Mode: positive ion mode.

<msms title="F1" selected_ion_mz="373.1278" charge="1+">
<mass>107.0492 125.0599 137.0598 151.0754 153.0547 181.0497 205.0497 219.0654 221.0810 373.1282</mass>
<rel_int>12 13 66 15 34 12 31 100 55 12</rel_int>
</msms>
Ion formula C20H21O7+; adduct and structure open. Elutes at 198 s.

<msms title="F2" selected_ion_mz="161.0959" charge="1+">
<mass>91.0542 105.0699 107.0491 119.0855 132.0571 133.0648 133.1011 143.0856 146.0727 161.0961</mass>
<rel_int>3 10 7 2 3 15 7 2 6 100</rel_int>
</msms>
Ion formula C11H13O+; adduct and structure open. Elutes at 199 s.

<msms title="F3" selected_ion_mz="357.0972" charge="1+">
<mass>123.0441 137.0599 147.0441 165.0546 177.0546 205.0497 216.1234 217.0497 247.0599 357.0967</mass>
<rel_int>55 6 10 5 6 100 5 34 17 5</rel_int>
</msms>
Ion formula C19H17O7+; adduct and structure open. Elutes at 201 s.

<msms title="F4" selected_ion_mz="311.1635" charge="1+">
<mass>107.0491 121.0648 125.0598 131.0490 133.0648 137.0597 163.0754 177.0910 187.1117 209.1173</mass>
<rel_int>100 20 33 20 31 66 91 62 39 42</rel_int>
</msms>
Ion formula C20H23O3+; adduct and structure open. Elutes at 202 s.

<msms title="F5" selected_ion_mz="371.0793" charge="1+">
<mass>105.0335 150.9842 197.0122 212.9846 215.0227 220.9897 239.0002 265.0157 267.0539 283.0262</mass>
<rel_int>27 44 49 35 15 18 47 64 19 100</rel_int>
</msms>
Formula only (level 4): ion C16H19O8S+; adduct uncertain. Elutes at 205 s.

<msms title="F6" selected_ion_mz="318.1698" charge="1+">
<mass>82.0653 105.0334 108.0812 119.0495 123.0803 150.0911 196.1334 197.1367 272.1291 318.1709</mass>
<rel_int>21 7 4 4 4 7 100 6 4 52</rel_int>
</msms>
Tentative: cocaethylene (C18H23NO4, [M+H]+), CCOC(=O)C1C(OC(=O)c2ccccc2)CC2CCC1N2C, or a close isomer. Elutes at 208 s.

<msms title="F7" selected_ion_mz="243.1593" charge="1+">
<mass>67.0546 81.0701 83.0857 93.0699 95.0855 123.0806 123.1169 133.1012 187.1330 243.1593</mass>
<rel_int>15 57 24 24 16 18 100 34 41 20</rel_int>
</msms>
C13H23O4+; most likely C13H22O4 as [M+H]+. No structure assigned. Elutes at 211 s.

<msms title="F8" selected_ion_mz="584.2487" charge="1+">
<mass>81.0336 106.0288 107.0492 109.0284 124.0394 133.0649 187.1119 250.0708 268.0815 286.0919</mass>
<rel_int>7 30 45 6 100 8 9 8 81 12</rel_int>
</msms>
Ion formula C31H38NO10+; adduct and structure open. Elutes at 217 s.

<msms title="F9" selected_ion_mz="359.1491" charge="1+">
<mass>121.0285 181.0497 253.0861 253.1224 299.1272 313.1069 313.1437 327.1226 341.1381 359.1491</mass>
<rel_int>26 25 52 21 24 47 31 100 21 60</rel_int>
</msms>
Ion formula C20H23O6+; adduct and structure open. Elutes at 225 s.

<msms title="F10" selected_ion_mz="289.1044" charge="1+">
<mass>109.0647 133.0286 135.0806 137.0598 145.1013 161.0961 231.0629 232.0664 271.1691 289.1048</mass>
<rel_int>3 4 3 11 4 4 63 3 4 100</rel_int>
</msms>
C14H18NaO5+; most likely C14H18O5 as [M+Na]+. No structure assigned. Elutes at 226 s.

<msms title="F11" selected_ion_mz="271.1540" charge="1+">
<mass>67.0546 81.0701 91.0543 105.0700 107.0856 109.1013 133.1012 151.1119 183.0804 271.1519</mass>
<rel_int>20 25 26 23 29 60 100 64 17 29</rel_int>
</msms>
Ion formula C14H23O5+; adduct and structure open. Elutes at 227 s.

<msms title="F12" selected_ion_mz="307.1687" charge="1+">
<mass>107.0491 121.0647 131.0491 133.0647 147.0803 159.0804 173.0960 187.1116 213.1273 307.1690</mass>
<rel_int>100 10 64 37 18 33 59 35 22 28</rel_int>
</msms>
Ion formula C21H23O2+; adduct and structure open. Elutes at 227 s.

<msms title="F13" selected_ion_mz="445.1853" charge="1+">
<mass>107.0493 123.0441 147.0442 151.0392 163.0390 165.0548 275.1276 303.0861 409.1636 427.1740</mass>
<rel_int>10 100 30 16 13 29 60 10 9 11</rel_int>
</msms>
Ion formula C24H29O8+; adduct and structure open. Elutes at 233 s.

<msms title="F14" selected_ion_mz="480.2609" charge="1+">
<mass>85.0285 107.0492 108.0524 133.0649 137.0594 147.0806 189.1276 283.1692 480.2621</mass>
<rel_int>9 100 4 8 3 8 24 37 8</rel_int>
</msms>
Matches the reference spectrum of 2-[1,7-bis(4-hydroxyphenyl)heptan-3-yloxy]-6-(hydroxymethyl)oxane-3,4,5-triol. Formula C25H34O8, ion [M+NH4]+, structure c1cc(CCC(CCCCc2ccc(O)cc2)OC2OC(CO)C(O)C(O)C2O)ccc1O. Isomers are not excluded. (Phenylpropanoids and polyketides > Diarylheptanoids). Elutes at 234 s.

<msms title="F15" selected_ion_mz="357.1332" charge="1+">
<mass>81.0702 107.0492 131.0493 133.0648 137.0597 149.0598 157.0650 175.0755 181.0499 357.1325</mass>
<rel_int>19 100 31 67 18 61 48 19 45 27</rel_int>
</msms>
Ion formula probably C20H21O6+. Elutes at 234 s.

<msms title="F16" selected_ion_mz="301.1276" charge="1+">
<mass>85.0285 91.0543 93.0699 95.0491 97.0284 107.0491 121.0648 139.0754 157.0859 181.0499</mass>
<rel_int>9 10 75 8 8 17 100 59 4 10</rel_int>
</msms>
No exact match. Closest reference: Bartsioside, OCC1=CCC2C=COC(OC3OC(CO)C(O)C(O)C3O)C12 ([M+H-H2O]+ 313.1282), shifted by -12.0000 (-C). 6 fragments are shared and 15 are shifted. That gives C14H21O7+. The link is tentative. Elutes at 235 s.

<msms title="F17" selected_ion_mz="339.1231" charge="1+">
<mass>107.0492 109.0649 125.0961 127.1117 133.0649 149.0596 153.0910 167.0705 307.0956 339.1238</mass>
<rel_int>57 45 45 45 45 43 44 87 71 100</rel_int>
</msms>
Ion formula probably C20H19O5+. Elutes at 238 s.

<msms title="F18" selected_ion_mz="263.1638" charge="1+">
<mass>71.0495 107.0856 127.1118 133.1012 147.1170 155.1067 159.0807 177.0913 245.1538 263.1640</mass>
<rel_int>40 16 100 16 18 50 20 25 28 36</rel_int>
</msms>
Ion formula C16H23O3+; adduct and structure open. Elutes at 238 s.

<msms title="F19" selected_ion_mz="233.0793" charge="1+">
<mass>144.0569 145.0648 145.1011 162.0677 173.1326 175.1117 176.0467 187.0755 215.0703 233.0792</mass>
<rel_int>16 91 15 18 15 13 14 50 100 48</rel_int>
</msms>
C13H13O4+; most likely C13H12O4 as [M+H]+. No structure assigned. Elutes at 239 s.

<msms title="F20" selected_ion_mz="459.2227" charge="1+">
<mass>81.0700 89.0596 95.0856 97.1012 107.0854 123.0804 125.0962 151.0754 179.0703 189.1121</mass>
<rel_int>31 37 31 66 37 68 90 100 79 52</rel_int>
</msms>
C22H35O10+; most likely C22H34O10 as [M+H]+. No structure assigned. Elutes at 240 s.

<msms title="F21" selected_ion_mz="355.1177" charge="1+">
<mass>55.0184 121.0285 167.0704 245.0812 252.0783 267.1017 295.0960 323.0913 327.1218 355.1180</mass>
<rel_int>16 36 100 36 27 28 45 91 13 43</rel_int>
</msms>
Ion formula C20H19O6+; adduct and structure open. Elutes at 243 s.

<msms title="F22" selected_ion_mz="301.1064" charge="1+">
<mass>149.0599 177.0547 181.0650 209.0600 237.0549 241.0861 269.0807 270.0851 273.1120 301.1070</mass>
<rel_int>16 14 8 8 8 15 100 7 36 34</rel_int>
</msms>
Ion formula C17H17O5+; adduct and structure open. Elutes at 245 s.

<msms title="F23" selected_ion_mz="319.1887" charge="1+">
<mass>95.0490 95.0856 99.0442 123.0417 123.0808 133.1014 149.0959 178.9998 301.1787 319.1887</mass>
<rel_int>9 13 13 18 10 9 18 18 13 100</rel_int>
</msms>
Ion formula C19H27O4+; adduct and structure open. Elutes at 245 s.

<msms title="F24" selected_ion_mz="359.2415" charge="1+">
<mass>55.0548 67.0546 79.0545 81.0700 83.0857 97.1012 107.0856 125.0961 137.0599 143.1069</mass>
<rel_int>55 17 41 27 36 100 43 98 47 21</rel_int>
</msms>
C19H35O6+ fits the precursor and fragments; [M+H]+ of C19H34O6. Structure not assigned. Elutes at 249 s.

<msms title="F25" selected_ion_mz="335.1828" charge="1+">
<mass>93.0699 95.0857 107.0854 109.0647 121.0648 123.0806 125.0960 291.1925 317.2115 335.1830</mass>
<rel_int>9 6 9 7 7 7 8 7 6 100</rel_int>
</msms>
Ion formula C17H28NaO5+; adduct and structure open. This ion alone may not settle the call. Elutes at 251 s.

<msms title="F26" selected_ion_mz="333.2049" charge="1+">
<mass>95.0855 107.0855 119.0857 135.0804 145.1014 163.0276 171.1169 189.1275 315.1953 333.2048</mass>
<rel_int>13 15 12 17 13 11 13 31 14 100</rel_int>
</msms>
Ion formula C20H29O4+; adduct and structure open. Elutes at 252 s.

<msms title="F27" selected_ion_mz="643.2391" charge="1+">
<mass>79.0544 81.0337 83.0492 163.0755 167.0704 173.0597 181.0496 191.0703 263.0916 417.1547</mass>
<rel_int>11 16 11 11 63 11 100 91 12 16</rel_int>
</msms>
C33H39O13+; most likely C33H38O13 as [M+H]+. No structure assigned. Likely class: Furanoid lignans. Elutes at 253 s.

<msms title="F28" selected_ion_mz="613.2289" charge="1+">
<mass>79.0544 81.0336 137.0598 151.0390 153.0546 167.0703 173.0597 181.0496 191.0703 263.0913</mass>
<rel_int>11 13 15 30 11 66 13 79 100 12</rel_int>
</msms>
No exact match. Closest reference: HDPP-syringaresinol, COc1cc(C(=O)C(CO)Oc2c(OC)cc(C3OCC4C(c5cc(OC)c(O)c(OC)c5)OCC34)cc2OC)cc(OC)c1O ([M+H]+ 643.2385), shifted by -30.0106 (-CH2O). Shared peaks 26, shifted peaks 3. That gives C32H36O12 ([M+H]+). The scaffold is a hypothesis. Elutes at 255 s.

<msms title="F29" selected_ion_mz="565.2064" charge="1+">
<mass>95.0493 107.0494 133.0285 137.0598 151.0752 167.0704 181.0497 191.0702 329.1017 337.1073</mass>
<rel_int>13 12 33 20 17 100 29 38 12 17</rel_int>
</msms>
Ion formula C31H33O10+; adduct and structure open. Elutes at 255 s.

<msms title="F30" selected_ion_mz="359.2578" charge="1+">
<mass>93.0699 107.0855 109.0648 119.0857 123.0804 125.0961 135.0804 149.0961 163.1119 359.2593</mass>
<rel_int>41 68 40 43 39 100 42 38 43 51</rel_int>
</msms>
Ion formula probably C23H35O3+. Elutes at 257 s.

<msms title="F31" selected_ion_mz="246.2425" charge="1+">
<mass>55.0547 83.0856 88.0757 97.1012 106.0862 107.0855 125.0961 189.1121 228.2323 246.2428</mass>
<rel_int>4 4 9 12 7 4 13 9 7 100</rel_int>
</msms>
Ion formula C14H32NO2+; adduct and structure open. Elutes at 258 s.

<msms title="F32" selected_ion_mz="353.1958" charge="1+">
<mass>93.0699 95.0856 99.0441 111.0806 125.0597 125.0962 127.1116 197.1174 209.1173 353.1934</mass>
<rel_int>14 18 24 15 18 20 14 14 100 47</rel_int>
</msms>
Ion formula C19H29O6+; adduct and structure open. Elutes at 258 s.

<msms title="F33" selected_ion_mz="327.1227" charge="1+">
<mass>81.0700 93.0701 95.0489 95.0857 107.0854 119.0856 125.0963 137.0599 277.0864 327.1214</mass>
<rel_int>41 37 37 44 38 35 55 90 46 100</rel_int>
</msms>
Ion formula C19H19O5+; adduct and structure open. Elutes at 258 s.

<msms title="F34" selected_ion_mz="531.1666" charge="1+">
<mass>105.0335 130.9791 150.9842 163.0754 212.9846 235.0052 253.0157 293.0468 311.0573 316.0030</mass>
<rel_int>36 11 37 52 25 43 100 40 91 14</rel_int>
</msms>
No confident match or formula. Elutes at 260 s.

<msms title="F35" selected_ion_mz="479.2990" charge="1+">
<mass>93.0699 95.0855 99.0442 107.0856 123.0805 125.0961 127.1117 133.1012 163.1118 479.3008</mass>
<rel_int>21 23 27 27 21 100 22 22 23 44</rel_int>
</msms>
Ion formula C27H43O7+; adduct and structure open. Elutes at 262 s.

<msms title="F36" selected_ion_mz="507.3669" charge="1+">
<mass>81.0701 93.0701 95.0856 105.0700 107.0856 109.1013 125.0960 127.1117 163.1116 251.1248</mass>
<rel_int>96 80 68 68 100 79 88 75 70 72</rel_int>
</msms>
C30H51O6+; most likely C30H50O6 as [M+H]+. No structure assigned. Likely class: Prenol lipids. Elutes at 263 s.
Chance of each structure for C30H50O6 [M+H]+: C=C(C)C1CCC(C)(C2CCC3(C)OC(C(=C)CCC(O)C4(C)CCC(C(C)(C)O)O4)CCC3O2)O1, p=7%; C=C(C)C1CCC(C)(C2CCC3(C)OC(C(C)=CCC4OC(C(C)(C)O)CCC4(C)O)CCC3O2)O1, p=4%; something else, p=89%

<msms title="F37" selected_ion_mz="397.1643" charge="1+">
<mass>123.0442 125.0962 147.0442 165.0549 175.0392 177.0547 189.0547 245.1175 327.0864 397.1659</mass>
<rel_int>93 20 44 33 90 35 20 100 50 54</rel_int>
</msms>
Ion formula probably C23H25O6+. Elutes at 268 s.

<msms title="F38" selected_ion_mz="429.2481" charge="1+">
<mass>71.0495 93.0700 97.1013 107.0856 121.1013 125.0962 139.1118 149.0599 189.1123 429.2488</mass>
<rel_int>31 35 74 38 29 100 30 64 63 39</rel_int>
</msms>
C22H37O8+; most likely C22H36O8 as [M+H]+. No structure assigned. Elutes at 270 s.

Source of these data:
Instrument: Q Exactive
Method: C18 RP-UHPLC Q Exactive positive
Run type: blank
Dataset: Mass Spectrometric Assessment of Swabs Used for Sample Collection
Tags: Swab, metabolomics, GNPS, feces
Accession: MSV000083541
